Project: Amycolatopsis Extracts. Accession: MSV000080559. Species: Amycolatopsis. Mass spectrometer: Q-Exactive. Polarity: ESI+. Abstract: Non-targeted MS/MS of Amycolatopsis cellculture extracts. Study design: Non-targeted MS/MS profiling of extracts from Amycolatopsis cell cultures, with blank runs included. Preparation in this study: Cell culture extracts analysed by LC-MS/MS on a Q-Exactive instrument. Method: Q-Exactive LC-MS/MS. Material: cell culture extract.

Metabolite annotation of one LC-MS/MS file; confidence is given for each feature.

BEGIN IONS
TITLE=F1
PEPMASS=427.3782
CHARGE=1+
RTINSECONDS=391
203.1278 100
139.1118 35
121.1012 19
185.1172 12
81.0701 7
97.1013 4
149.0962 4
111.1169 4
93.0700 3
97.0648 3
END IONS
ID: C26H51O4+; most likely C26H50O4 as [M+H]+. No structure assigned. (p = 0.99).
Chance of each structure for C26H50O4 [M+H]+: bis (2ethylhexyl) sebacate, CCCCC(CC)COC(=O)CCCCCCCCC(=O)OCC(CC)CCCC: 0.23 | Dioctyl sebacate, CCCCCCCCOC(=O)CCCCCCCCC(=O)OCCCCCCCC: 0.09 | 10-O-(2-ethylhexyl) 1-O-octyl decanedioate, CCCCCCCCOC(=O)CCCCCCCCC(=O)OCC(CC)CCCC: 0.05 | bis(6-methylheptyl) decanedioate, CC(C)CCCCCOC(=O)CCCCCCCCC(=O)OCCCCCC(C)C: 0.04 | none of these: 0.59
Annotated peaks: 81.0701 C6H9+ | 97.1013 C7H13+ | 121.1012 C9H13+ | 139.1118 C9H15O+ | 185.1172 C10H17O3+ | 203.1278 C10H19O4+

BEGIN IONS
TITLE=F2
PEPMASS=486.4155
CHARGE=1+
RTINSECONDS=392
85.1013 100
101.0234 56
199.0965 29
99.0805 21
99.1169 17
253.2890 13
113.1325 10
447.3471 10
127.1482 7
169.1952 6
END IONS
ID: C28H56NO5+; most likely C28H52O5 as [M+NH4]+. No structure assigned. (p = 0.98).
Annotated peaks: 85.1013 C6H13+ | 99.0805 C6H11O+ | 99.1169 C7H15+ | 101.0234 C4H5O3+ | 113.1325 C8H17+ | 127.1482 C9H19+ | 169.1952 C12H25+ | 199.0965 C10H15O4+ | 253.2890 C18H37+

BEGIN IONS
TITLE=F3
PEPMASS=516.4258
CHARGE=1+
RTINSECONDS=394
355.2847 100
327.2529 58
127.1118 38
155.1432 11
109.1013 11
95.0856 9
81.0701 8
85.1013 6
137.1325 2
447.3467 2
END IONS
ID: C29H58NO6+; most likely C29H54O6 as [M+NH4]+. No structure assigned. (p = 0.97).
Annotated peaks: 81.0701 C6H9+ | 85.1013 C6H13+ | 95.0856 C7H11+ | 109.1013 C8H13+ | 127.1118 C8H15O+ | 155.1432 C10H19O+ | 327.2529 C19H35O4+ | 355.2847 C21H39O4+

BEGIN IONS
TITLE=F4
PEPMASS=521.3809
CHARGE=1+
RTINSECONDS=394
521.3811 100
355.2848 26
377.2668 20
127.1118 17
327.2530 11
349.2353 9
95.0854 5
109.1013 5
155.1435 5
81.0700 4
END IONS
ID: C29H54NaO6+; most likely C29H54O6 as [M+Na]+. No structure assigned. Likely class: Glycerolipids. (p = 0.97).
Annotated peaks: 81.0700 C6H9+ | 95.0854 C7H11+ | 109.1013 C8H13+ | 127.1118 C8H15O+ | 155.1435 C10H19O+ | 327.2530 C19H35O4+ | 349.2353 C19H34NaO4+ | 355.2848 C21H39O4+ | 377.2668 C21H38NaO4+ | 521.3811 C29H54NaO6+ (precursor)

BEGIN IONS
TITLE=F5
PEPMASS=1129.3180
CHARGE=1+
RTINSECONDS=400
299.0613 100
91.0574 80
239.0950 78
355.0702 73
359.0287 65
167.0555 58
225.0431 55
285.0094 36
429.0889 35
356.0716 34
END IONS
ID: Not annotated.

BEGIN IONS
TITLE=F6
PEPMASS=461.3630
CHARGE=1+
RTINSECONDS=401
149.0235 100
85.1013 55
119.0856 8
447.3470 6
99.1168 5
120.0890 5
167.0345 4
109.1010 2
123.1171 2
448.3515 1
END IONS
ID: The ion is C29H49O4+. (p = 0.99).
Annotated peaks: 85.1013 C6H13+ | 99.1168 C7H15+ | 119.0856 C9H11+ | 149.0235 C8H5O3+ | 447.3470 C28H47O4+

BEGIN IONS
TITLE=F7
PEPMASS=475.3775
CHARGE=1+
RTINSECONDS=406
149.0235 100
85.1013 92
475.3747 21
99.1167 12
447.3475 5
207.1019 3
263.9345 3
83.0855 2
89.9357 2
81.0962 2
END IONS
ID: The ion is C30H51O4+. (p = 0.99).
Annotated peaks: 85.1013 C6H13+ | 99.1167 C7H15+ | 149.0235 C8H5O3+ | 447.3475 C28H47O4+ | 475.3747 C30H51O4+ (precursor)

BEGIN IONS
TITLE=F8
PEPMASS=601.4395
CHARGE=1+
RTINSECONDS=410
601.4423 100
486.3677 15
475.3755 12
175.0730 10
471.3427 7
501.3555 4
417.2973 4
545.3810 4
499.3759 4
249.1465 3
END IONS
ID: No confident match or formula.

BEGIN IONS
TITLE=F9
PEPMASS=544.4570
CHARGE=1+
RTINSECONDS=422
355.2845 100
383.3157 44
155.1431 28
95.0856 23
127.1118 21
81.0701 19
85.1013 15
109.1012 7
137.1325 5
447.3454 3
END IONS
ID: C31H62NO6+; most likely C31H58O6 as [M+NH4]+. No structure assigned. (p = 0.97).
Annotated peaks: 81.0701 C6H9+ | 85.1013 C6H13+ | 95.0856 C7H11+ | 109.1012 C8H13+ | 127.1118 C8H15O+ | 137.1325 C10H17+ | 155.1431 C10H19O+ | 355.2845 C21H39O4+ | 383.3157 C23H43O4+

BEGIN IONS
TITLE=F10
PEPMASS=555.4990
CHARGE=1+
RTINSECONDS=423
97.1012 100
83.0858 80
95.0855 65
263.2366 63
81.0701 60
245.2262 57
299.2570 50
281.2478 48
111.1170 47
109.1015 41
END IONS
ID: C34H67O5+; most likely C34H66O5 as [M+H]+. No structure assigned. (p = 0.81).
Annotated peaks: 81.0701 C6H9+ | 83.0858 C6H11+ | 95.0855 C7H11+ | 97.1012 C7H13+ | 109.1015 C8H13+ | 111.1170 C8H15+ | 245.2262 C18H29+ | 263.2366 C18H31O+ | 281.2478 C18H33O2+ | 299.2570 C18H35O3+

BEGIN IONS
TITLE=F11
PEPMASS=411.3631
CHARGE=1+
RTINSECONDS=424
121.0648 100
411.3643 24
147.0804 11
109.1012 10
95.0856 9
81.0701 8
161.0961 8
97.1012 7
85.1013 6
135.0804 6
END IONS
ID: The ion is C29H47O+. (p = 1.00).
Chance of each structure for C29H46O [M+H]+: stigmast-1,4-dien-3-one, CCC(CCC(C)C1CCC2C3CCC4=CC(=O)C=CC4(C)C3CCC12C)C(C)C: 0.40 | 5DFB5B8A-B23B-476A-A16D-E3081D5A7195, CCC(CCC(C)C1CCC2C3CCC4=CC=CC(=O)C4(C)C3CCC12C)C(C)C: 0.04 | none of these: 0.56
Annotated peaks: 81.0701 C6H9+ | 85.1013 C6H13+ | 95.0856 C7H11+ | 97.1012 C7H13+ | 109.1012 C8H13+ | 121.0648 C8H9O+ | 135.0804 C9H11O+ | 147.0804 C10H11O+ | 161.0961 C11H13O+ | 411.3643 C29H47O+ (precursor)

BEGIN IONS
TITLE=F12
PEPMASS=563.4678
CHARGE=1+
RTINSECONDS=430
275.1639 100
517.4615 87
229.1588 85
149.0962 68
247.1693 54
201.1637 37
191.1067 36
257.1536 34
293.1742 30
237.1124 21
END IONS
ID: The ion is C35H63O5+. (p = 0.93).
Annotated peaks: 149.0962 C10H13O+ | 191.1067 C12H15O2+ | 201.1637 C15H21+ | 229.1588 C16H21O+ | 237.1124 C13H17O4+ | 247.1693 C16H23O2+ | 257.1536 C17H21O2+ | 275.1639 C17H23O3+ | 293.1742 C17H25O4+ | 517.4615 C34H61O3+

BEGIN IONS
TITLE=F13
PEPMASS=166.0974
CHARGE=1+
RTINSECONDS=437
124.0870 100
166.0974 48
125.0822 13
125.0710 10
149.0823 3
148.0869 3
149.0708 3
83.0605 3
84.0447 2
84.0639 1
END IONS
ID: C8H12N3O+; most likely C8H11N3O as [M+H]+. No structure assigned. (p = 0.88).
Chance of each structure for C8H11N3O [M+H]+: N-(2,5-dimethylpyrimidin-4-yl)acetamide, CC(=O)Nc1nc(C)ncc1C (in silico): 0.09 | CC(=O)Nc1cnc(C)nc1C (in silico): 0.04 | CC(=O)Nc1nc(C)cnc1C (in silico): 0.04 | none of these: 0.83
Annotated peaks: 124.0870 C6H10N3+ | 125.0710 C6H9N2O+ | 166.0974 C8H12N3O+ (precursor)

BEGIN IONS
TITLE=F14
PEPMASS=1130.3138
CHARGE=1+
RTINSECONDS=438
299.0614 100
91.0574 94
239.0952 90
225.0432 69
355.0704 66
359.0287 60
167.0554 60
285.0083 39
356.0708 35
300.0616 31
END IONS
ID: No annotation.

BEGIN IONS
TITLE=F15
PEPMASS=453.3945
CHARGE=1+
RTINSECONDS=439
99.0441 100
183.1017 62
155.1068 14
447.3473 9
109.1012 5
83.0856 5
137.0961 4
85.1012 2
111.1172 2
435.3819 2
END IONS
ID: Ion formula probably C28H53O4+. (p = 0.70).
Annotated peaks: 83.0856 C6H11+ | 99.0441 C5H7O2+ | 109.1012 C8H13+ | 137.0961 C9H13O+ | 155.1068 C9H15O2+ | 183.1017 C10H15O3+

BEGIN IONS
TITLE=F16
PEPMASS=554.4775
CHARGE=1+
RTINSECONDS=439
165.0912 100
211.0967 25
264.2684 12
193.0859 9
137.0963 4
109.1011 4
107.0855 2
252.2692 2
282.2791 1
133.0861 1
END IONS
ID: The ion is C33H64NO5+. (p = 0.98).
Annotated peaks: 109.1011 C8H13+ | 137.0963 C9H13O+ | 165.0912 C10H13O2+ | 193.0859 C11H13O3+ | 211.0967 C11H15O4+ | 264.2684 C18H34N+

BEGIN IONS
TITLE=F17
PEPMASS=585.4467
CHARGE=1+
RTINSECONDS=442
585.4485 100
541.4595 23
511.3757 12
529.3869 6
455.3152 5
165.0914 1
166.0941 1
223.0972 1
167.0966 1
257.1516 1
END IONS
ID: No annotation.

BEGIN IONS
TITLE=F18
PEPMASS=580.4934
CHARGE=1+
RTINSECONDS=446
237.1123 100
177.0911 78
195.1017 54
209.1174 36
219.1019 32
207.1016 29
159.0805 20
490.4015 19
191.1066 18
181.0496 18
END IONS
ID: Ion formula probably C35H66NO5+. (p = 0.65).
Annotated peaks: 159.0805 C11H11O+ | 177.0911 C11H13O2+ | 181.0496 C9H9O4+ | 191.1066 C12H15O2+ | 195.1017 C11H15O3+ | 207.1016 C12H15O3+ | 209.1174 C12H17O3+ | 219.1019 C13H15O3+ | 237.1123 C13H17O4+ | 490.4015 C31H54O4+•

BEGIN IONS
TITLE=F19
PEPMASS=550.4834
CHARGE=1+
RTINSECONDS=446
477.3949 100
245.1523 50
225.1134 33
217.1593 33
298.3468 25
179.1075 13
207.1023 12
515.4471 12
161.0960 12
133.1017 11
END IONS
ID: The ion is C34H64NO4+. (p = 0.98).
Annotated peaks: 133.1017 C10H13+ | 161.0960 C11H13O+ | 179.1075 C11H15O2+ | 207.1023 C12H15O3+ | 217.1593 C15H21O+ | 225.1134 C12H17O4+ | 298.3468 C20H44N+ | 477.3949 C30H53O4+ | 515.4471 C34H59O3+

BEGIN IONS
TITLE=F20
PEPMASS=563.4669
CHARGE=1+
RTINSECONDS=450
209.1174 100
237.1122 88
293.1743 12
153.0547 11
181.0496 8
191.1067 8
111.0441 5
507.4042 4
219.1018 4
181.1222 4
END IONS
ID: The ion is C35H63O5+. (p = 0.98).
Annotated peaks: 111.0441 C6H7O2+ | 153.0547 C8H9O3+ | 181.0496 C9H9O4+ | 191.1067 C12H15O2+ | 209.1174 C12H17O3+ | 219.1018 C13H15O3+ | 237.1122 C13H17O4+ | 293.1743 C17H25O4+ | 507.4042 C31H55O5+

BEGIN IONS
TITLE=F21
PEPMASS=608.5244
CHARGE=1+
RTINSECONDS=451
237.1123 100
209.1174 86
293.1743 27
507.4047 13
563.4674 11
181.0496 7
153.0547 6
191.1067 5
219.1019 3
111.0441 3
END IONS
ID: Ion formula probably C37H70NO5+. (p = 0.59).
Annotated peaks: 153.0547 C8H9O3+ | 181.0496 C9H9O4+ | 191.1067 C12H15O2+ | 209.1174 C12H17O3+ | 237.1123 C13H17O4+ | 293.1743 C17H25O4+ | 507.4047 C31H55O5+ | 563.4674 C35H63O5+

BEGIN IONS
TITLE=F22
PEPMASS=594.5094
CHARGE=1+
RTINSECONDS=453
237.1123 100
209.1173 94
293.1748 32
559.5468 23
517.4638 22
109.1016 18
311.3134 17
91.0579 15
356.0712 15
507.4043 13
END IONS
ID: C36H68NO5+; most likely C36H64O5 as [M+NH4]+. No structure assigned. (p = 0.96).
Annotated peaks: 109.1016 C8H13+ | 209.1173 C12H17O3+ | 237.1123 C13H17O4+ | 293.1748 C17H25O4+ | 507.4043 C31H55O5+ | 517.4638 C34H61O3+

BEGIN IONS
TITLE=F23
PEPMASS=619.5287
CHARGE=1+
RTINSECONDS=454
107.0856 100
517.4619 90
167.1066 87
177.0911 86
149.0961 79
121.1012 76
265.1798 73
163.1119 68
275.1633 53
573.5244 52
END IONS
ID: Ion formula probably C39H71O5+. This ion alone may not settle the call. (p = 0.78).
Annotated peaks: 107.0856 C8H11+ | 121.1012 C9H13+ | 149.0961 C10H13O+ | 163.1119 C11H15O+ | 167.1066 C10H15O2+ | 177.0911 C11H13O2+ | 265.1798 C16H25O3+ | 275.1633 C17H23O3+ | 517.4619 C34H61O3+ | 573.5244 C38H69O3+

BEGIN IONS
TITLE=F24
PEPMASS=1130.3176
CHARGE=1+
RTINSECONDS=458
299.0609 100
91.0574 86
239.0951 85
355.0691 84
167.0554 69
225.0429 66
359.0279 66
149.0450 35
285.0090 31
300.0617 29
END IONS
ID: Unassigned.

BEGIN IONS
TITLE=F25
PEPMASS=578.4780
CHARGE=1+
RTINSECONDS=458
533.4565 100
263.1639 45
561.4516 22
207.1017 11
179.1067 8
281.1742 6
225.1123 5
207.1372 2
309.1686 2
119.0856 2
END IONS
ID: C35H64NO5+; most likely C35H60O5 as [M+NH4]+. No structure assigned. (p = 0.82).
Annotated peaks: 179.1067 C11H15O2+ | 207.1017 C12H15O3+ | 225.1123 C12H17O4+ | 263.1639 C16H23O3+ | 281.1742 C16H25O4+ | 533.4565 C34H61O4+ | 561.4516 C35H61O5+

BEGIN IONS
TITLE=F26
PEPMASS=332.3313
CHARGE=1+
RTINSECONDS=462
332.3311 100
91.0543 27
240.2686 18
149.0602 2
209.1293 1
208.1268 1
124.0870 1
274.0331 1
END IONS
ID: The ion is C23H42N+. (p = 1.00).
Annotated peaks: 91.0543 C7H7+ | 240.2686 C16H34N+ | 332.3311 C23H42N+ (precursor)

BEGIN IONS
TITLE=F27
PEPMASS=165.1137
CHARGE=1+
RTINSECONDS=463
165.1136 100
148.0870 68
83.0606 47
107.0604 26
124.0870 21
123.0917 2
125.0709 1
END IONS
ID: The ion is C8H13N4+. (p = 1.00).
Annotated peaks: 83.0606 C4H7N2+ | 107.0604 C6H7N2+ | 124.0870 C6H10N3+ | 148.0870 C8H10N3+ | 165.1136 C8H13N4+ (precursor)

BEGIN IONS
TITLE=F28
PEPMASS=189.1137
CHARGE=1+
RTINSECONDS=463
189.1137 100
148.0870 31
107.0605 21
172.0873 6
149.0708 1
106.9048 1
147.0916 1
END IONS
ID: The ion is C10H13N4+. (p = 0.99).
Annotated peaks: 107.0605 C6H7N2+ | 148.0870 C8H10N3+ | 172.0873 C10H10N3+ | 189.1137 C10H13N4+ (precursor)
